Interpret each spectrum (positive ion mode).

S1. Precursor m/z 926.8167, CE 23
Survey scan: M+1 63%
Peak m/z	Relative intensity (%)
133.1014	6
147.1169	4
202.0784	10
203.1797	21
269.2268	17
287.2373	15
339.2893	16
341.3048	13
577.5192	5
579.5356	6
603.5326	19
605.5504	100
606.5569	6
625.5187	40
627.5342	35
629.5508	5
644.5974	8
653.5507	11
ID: Level 3: TG 56:5 | C59H104O6 | [M+NH4]+. Sum composition; the individual chains are not resolved. Retention time: 12.5 min.
Peak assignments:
- 653.5507 C43H73O4+
- 644.5974 C42H78NO3+
- 629.5508 C41H73O4+
- 627.5342 C41H71O4+
- 625.5187 C41H69O4+
- 605.5504 C39H73O4+
- 603.5326 C39H71O4+
- 579.5356 C37H71O4+
- 577.5192 C37H69O4+
- 341.3048 C21H41O3+
- 339.2893 C21H39O3+
- 287.2373 C20H31O+
- 269.2268 C20H29+
- 203.1797 C15H23+
- 147.1169 C11H15+
- 133.1014 C10H13+

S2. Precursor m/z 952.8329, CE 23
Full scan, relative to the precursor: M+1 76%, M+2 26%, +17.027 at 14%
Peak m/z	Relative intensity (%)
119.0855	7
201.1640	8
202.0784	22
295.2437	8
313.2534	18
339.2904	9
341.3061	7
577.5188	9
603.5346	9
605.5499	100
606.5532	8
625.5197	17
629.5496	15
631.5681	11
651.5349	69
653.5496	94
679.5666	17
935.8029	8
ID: [M+NH4]+ of TG 58:6, C61H106O6 (rule-based lipid annotation). Retention time: 12.5 min.
Peak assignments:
- 679.5666 C45H75O4+
- 653.5496 C43H73O4+
- 651.5349 C43H71O4+
- 631.5681 C44H73NO+•
- 629.5496 C41H73O4+
- 625.5197 C41H69O4+
- 605.5499 C39H73O4+
- 603.5346 C39H71O4+
- 577.5188 C37H69O4+
- 313.2534 C22H33O+
- 201.1640 C15H21+
- 119.0855 C9H11+

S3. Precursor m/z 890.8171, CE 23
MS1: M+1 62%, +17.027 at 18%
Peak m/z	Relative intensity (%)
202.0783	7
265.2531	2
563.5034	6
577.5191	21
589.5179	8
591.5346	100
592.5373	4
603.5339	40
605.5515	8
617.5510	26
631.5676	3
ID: Lipid: TG 53:2 (C56H104O6, [M+NH4]+). Retention time: 12.5 min.
Peak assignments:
- 617.5510 C40H73O4+
- 605.5515 C39H73O4+
- 603.5339 C39H71O4+
- 591.5346 C38H71O4+
- 589.5179 C38H69O4+
- 577.5191 C37H69O4+
- 563.5034 C36H67O4+

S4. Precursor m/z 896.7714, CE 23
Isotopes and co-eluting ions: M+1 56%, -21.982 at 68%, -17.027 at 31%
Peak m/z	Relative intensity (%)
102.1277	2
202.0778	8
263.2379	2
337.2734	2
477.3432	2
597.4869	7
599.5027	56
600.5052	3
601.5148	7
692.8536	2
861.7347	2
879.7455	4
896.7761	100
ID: [M+NH4]+ of TG 54:6, C57H98O6 (rule-based lipid annotation). Retention time: 12.5 min.
Peak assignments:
- 896.7761 precursor
- 879.7455 C57H99O6+ loss of NH3
- 861.7347 C57H97O5+ loss of H2O + NH3
- 599.5027 C39H67O4+
- 597.4869 C39H65O4+

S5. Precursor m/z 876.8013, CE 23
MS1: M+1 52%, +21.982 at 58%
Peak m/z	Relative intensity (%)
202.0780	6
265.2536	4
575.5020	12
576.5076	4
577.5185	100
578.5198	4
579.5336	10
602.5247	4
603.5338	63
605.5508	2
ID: triacylglycerol; TG 52:2; C55H102O6; [M+NH4]+. Retention time: 12.6 min.
Peak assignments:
- 603.5338 C39H71O4+
- 579.5336 C37H71O4+
- 577.5185 C37H69O4+
- 575.5020 C37H67O4+

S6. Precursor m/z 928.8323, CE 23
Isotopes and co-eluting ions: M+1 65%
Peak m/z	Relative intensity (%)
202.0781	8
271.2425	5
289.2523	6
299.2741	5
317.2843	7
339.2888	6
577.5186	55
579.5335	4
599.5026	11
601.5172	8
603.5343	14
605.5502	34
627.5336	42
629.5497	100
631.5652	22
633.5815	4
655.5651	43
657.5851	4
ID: Lipid: TG 56:4 (C59H106O6, [M+NH4]+). Retention time: 12.6 min.
Peak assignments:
- 655.5651 C43H75O4+
- 633.5815 C41H77O4+
- 631.5652 C41H75O4+
- 629.5497 C41H73O4+
- 627.5336 C41H71O4+
- 605.5502 C39H73O4+
- 603.5343 C39H71O4+
- 601.5172 C39H69O4+
- 599.5026 C39H67O4+
- 579.5335 C37H71O4+
- 577.5186 C37H69O4+
- 339.2888 C21H39O3+
- 317.2843 C22H37O+
- 299.2741 C22H35+
- 289.2523 C20H33O+
- 271.2425 C20H31+

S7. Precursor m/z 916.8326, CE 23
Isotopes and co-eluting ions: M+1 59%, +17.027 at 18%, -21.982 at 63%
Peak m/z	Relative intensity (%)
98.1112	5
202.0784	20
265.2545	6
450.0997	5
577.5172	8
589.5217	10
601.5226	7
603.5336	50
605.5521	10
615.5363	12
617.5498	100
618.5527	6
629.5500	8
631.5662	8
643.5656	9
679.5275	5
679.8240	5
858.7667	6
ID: Lipid: TG 55:3 (C58H106O6, [M+NH4]+). Retention time: 12.7 min.
Peak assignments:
- 643.5656 C42H75O4+
- 631.5662 C41H75O4+
- 629.5500 C41H73O4+
- 617.5498 C40H73O4+
- 615.5363 C40H71O4+
- 603.5336 C39H71O4+
- 577.5172 C37H69O4+

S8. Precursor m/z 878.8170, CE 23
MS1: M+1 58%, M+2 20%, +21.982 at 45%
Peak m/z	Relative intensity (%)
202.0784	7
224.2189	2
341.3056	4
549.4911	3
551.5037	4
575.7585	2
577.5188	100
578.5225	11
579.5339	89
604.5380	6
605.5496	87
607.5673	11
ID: [M+NH4]+ of TG 52:1, C55H104O6 (rule-based lipid annotation). Retention time: 12.8 min.
Peak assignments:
- 607.5673 C39H75O4+
- 605.5496 C39H73O4+
- 579.5339 C37H71O4+
- 577.5188 C37H69O4+
- 551.5037 C35H67O4+

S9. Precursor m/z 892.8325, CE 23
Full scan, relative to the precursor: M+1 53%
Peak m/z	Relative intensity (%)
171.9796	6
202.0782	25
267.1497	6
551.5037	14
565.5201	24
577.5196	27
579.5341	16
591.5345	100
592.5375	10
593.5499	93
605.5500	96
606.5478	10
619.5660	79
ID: Level 3: TG 53:1 | C56H106O6 | [M+NH4]+. Retention time: 12.8 min.
Peak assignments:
- 619.5660 C40H75O4+
- 605.5500 C39H73O4+
- 593.5499 C38H73O4+
- 591.5345 C38H71O4+
- 579.5341 C37H71O4+
- 577.5196 C37H69O4+
- 565.5201 C36H69O4+
- 551.5037 C35H67O4+

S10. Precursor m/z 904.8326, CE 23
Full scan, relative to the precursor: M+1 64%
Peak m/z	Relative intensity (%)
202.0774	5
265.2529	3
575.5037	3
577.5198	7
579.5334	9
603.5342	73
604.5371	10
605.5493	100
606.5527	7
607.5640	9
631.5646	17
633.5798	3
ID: Level 3: TG 54:2 | C57H106O6 | [M+NH4]+. Retention time: 12.9 min.
Peak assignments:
- 631.5646 C41H75O4+
- 607.5640 C39H75O4+
- 605.5493 C39H73O4+
- 603.5342 C39H71O4+
- 579.5334 C37H71O4+
- 577.5198 C37H69O4+

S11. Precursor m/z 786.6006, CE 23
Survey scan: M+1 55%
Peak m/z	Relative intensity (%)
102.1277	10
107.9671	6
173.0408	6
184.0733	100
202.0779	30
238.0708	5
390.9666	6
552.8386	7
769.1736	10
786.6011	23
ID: phosphatidylcholine; PC 36:2; C44H84NO8P; [M+H]+. Retention time: 12.9 min.
Peak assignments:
- 786.6011 precursor
- 238.0708 C11H12NO5+
- 184.0733 C5H15NO4P+
- 102.1277 C6H16N+

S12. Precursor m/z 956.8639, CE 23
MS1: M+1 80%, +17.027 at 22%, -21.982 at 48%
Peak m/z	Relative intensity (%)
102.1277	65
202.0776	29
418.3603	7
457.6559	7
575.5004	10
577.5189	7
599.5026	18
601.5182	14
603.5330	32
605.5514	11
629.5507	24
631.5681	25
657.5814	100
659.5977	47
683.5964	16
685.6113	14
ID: Composition C61H114NO6+; not identified further. Likely class: Glycerolipids. Retention time: 13.0 min.
Peak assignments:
- 685.6113 C45H81O4+
- 683.5964 C45H79O4+
- 659.5977 C43H79O4+
- 657.5814 C43H77O4+
- 629.5507 C41H73O4+
- 605.5514 C39H73O4+
- 603.5330 C39H71O4+
- 601.5182 C39H69O4+
- 599.5026 C39H67O4+
- 577.5189 C37H69O4+

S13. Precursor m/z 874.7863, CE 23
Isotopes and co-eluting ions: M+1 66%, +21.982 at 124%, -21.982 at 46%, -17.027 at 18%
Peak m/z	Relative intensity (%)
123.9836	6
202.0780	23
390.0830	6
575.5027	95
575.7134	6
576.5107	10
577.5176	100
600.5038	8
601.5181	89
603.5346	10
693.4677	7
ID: triacylglycerol; TG 52:3; C55H100O6; [M+NH4]+. Retention time: 13.0 min.
Peak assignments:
- 603.5346 C39H71O4+
- 601.5181 C39H69O4+
- 577.5176 C37H69O4+
- 576.5107 C37H68O4+•
- 575.5027 C37H67O4+

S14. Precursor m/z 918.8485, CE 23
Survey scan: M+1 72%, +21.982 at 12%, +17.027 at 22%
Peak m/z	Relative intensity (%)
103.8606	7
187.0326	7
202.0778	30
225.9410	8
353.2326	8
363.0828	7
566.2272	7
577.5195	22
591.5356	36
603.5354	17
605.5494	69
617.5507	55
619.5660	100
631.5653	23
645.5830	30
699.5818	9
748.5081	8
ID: [M+NH4]+ of TG 55:2, C58H108O6 (rule-based lipid annotation). Retention time: 13.0 min.
Peak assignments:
- 645.5830 C42H77O4+
- 631.5653 C41H75O4+
- 619.5660 C40H75O4+
- 617.5507 C40H73O4+
- 605.5494 C39H73O4+
- 603.5354 C39H71O4+
- 591.5356 C38H71O4+
- 577.5195 C37H69O4+
- 353.2326 C20H33O5+

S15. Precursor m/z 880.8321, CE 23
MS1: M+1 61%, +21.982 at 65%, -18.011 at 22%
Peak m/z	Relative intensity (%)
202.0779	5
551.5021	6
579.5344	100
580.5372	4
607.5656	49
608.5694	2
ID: triacylglycerol; TG 52:0; C55H106O6; [M+NH4]+. Only the total of carbons and double bonds is known. Retention time: 13.0 min.
Peak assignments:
- 607.5656 C39H75O4+
- 579.5344 C37H71O4+
- 551.5021 C35H67O4+

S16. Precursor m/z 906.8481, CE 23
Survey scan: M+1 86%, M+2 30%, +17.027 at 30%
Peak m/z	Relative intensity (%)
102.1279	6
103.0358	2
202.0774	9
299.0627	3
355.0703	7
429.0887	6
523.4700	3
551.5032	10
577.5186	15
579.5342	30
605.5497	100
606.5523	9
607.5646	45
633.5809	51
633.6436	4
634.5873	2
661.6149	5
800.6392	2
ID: triacylglycerol; TG 54:1; C57H108O6; [M+NH4]+. Retention time: 13.0 min.
Peak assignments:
- 633.5809 C41H77O4+
- 607.5646 C39H75O4+
- 605.5497 C39H73O4+
- 579.5342 C37H71O4+
- 577.5186 C37H69O4+
- 551.5032 C35H67O4+
- 102.1279 C6H16N+

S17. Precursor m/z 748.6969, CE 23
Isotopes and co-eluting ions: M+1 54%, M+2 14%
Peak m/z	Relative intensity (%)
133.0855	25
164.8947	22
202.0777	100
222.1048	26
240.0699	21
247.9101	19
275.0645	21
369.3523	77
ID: Lipid: CE 24:3 (C51H86O2, [M+NH4]+). Retention time: 13.1 min.
Peak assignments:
- 369.3523 C27H45+
- 222.1048 C16H14O+•

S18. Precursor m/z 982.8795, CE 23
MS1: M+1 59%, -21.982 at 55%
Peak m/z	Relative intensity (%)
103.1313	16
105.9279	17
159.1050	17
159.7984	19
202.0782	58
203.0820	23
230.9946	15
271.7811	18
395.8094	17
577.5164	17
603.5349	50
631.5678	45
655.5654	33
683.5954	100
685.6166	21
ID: [M+NH4]+ of TG 60:5, C63H112O6 (rule-based lipid annotation). Only the total of carbons and double bonds is known. Retention time: 13.1 min.
Peak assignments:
- 683.5954 C45H79O4+
- 655.5654 C43H75O4+
- 603.5349 C39H71O4+
- 159.1050 C11H13N+•

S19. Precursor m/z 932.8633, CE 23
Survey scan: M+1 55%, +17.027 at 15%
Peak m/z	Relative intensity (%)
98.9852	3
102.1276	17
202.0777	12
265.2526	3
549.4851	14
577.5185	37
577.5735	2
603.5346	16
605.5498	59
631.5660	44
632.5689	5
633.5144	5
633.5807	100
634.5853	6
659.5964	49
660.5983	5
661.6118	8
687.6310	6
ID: Composition C59H114NO6+; not identified further. Retention time: 13.1 min.
Peak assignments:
- 661.6118 C43H81O4+
- 659.5964 C43H79O4+
- 633.5807 C41H77O4+
- 631.5660 C41H75O4+
- 605.5498 C39H73O4+
- 603.5346 C39H71O4+
- 577.5185 C37H69O4+

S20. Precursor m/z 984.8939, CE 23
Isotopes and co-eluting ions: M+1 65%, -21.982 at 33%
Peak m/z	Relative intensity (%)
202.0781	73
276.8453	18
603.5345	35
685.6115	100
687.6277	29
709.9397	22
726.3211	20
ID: Lipid: TG 60:4 (C63H114O6, [M+NH4]+). Sum composition; the individual chains are not resolved. Retention time: 13.3 min.
Peak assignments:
- 687.6277 C45H83O4+
- 685.6115 C45H81O4+
- 603.5345 C39H71O4+

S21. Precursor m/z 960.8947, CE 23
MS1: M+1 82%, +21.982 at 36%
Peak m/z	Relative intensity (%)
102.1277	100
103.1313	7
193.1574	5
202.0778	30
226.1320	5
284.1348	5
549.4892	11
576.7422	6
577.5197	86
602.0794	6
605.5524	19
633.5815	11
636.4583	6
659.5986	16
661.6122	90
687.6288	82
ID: Composition C61H118NO6+; not identified further. Likely class: Glycerolipids. Retention time: 13.5 min.
Peak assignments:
- 687.6288 C45H83O4+
- 661.6122 C43H81O4+
- 659.5986 C43H79O4+
- 633.5815 C41H77O4+
- 577.5197 C37H69O4+
- 549.4892 C35H65O4+

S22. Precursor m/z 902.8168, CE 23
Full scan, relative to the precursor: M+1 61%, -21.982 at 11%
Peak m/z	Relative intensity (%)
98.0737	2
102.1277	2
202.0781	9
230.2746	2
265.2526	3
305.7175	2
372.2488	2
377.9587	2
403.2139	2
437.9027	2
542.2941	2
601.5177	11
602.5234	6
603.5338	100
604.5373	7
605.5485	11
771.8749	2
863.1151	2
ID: Lipid: TG 54:3 (C57H104O6, [M+NH4]+). Retention time: 13.6 min.
Peak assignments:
- 605.5485 C39H73O4+
- 603.5338 C39H71O4+
- 601.5177 C39H69O4+

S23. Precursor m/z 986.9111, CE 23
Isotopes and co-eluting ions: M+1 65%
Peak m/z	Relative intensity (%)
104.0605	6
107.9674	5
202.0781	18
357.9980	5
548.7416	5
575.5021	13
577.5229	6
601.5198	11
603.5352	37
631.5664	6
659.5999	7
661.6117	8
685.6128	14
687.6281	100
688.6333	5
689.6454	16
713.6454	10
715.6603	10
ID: Lipid: TG 60:3 (C63H116O6, [M+NH4]+). Retention time: 13.7 min.
Peak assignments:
- 715.6603 C47H87O4+
- 713.6454 C47H85O4+
- 689.6454 C45H85O4+
- 687.6281 C45H83O4+
- 685.6128 C45H81O4+
- 661.6117 C43H81O4+
- 631.5664 C41H75O4+
- 603.5352 C39H71O4+
- 601.5198 C39H69O4+
- 575.5021 C37H67O4+

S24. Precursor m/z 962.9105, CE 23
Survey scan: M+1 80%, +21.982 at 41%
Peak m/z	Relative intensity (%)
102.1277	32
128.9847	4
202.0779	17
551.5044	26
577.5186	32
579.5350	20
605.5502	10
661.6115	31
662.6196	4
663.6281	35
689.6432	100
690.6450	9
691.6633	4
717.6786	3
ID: Composition C61H120NO6+; not identified further. Likely class: Glycerolipids. Retention time: 13.8 min.
Peak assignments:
- 689.6432 C45H85O4+
- 663.6281 C43H83O4+
- 661.6115 C43H81O4+
- 605.5502 C39H73O4+
- 579.5350 C37H71O4+
- 577.5186 C37H69O4+
- 551.5044 C35H67O4+

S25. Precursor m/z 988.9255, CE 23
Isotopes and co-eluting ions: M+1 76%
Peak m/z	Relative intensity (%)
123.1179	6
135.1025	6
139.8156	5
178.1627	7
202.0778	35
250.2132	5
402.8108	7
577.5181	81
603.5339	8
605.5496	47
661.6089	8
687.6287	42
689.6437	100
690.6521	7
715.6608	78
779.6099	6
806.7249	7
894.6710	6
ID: Level 3: TG 60:2 | C63H118O6 | [M+NH4]+. Retention time: 13.9 min.
Peak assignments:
- 806.7249 C50H96NO6+
- 715.6608 C47H87O4+
- 689.6437 C45H85O4+
- 687.6287 C45H83O4+
- 605.5496 C39H73O4+
- 603.5339 C39H71O4+
- 577.5181 C37H69O4+

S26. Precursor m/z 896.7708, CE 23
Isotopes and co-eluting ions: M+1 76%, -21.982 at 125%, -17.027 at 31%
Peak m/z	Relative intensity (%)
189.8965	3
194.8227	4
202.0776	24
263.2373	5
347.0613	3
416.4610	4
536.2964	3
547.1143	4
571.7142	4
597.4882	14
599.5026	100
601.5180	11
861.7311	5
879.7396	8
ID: C57H102NO6+; most likely C57H98O6 as [M+NH4]+. No structure assigned. Likely class: Glycerolipids. Retention time: 13.9 min.
Peak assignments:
- 861.7311 C57H97O5+ loss of H2O + NH3
- 601.5180 C39H69O4+
- 599.5026 C39H67O4+
- 597.4882 C39H65O4+
- 263.2373 C18H31O+

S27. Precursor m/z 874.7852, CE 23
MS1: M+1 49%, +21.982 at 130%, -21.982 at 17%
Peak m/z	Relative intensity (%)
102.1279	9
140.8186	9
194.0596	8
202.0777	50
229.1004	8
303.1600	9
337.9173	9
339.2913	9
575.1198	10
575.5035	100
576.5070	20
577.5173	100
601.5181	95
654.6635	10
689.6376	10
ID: triacylglycerol; TG 52:3; C55H100O6; [M+NH4]+. Retention time: 14.0 min.
Peak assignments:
- 601.5181 C39H69O4+
- 577.5173 C37H69O4+
- 575.5035 C37H67O4+
- 229.1004 C18H13+
- 194.0596 C13H8NO+
- 102.1279 C6H16N+

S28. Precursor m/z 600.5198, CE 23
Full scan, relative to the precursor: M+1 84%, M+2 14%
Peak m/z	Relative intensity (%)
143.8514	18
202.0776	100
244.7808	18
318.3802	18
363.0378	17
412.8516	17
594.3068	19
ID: Not annotated. Retention time: 14.2 min.

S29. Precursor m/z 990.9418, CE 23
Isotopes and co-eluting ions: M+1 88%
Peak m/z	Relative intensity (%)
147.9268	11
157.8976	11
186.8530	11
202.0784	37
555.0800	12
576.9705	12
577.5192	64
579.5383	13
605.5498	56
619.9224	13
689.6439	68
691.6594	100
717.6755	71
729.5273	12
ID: triacylglycerol; TG 60:1; C63H120O6; [M+NH4]+. Retention time: 14.2 min.
Peak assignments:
- 717.6755 C47H89O4+
- 691.6594 C45H87O4+
- 689.6439 C45H85O4+
- 605.5498 C39H73O4+
- 577.5192 C37H69O4+

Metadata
Organism or sample type: Homo sapiens
Instrument: Thermo Orbitrap Exploris 240
Sample metadata: strain: HFF-hTERT fibroblasts; material: cultured fibroblast cells; treatment: HCMV infection (TB40/E-GFP); time: 24 hours post infection; sample source: Primary human fibroblast cells (HFF)
Data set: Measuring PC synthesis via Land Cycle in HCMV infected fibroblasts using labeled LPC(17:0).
